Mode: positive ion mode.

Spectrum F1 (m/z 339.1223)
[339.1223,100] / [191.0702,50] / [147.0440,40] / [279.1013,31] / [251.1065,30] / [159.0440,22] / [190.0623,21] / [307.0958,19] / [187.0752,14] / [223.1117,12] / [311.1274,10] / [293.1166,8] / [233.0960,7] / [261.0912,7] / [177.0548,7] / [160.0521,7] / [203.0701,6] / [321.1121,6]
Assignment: Composition C20H19O5+; not identified further. Elutes at 4.5 min.
Peak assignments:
339.1223: C20H19O5+ precursor
321.1121: C20H17O4+
311.1274: C19H19O4+
279.1013: C18H15O3+
261.0912: C18H13O2+
251.1065: C17H15O2+
233.0960: C17H13O+
223.1117: C16H15O+
203.0701: C12H11O3+
191.0702: C11H11O3+
190.0623: C11H10O3+•
187.0752: C12H11O2+
177.0548: C10H9O3+
160.0521: C10H8O2+•
159.0440: C10H7O2+
147.0440: C9H7O2+

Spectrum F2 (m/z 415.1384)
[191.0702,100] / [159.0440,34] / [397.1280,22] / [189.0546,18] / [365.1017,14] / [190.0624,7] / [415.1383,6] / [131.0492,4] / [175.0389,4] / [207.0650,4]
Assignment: Composition C22H23O8+; not identified further. Elutes at 4.5 min.
Peak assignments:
415.1383: C22H23O8+ precursor
397.1280: C22H21O7+
365.1017: C21H17O6+
191.0702: C11H11O3+
189.0546: C11H9O3+
159.0440: C10H7O2+
131.0492: C9H7O+

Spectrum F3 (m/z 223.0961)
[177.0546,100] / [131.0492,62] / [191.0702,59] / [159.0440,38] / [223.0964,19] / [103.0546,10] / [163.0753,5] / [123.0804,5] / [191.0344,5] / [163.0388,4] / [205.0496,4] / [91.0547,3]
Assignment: Composition C12H15O4+; not identified further. May be an in-source fragment. Elutes at 4.5 min.
Peak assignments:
223.0964: C12H15O4+ precursor
191.0702: C11H11O3+
177.0546: C10H9O3+
163.0753: C10H11O2+
163.0388: C9H7O3+
159.0440: C10H7O2+
131.0492: C9H7O+
123.0804: C8H11O+
103.0546: C8H7+

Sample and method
Organism: Stachytarpheta cayennensis
Mass spectrometer: Q Exactive
Preparation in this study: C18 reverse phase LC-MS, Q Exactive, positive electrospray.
Run details: extract: methanol-water (4:1); method: C18 reverse phase, positive mode, Q Exactive; latitude and longitude as deposited: 21.63 N, 158.04 W; material: plant
Project: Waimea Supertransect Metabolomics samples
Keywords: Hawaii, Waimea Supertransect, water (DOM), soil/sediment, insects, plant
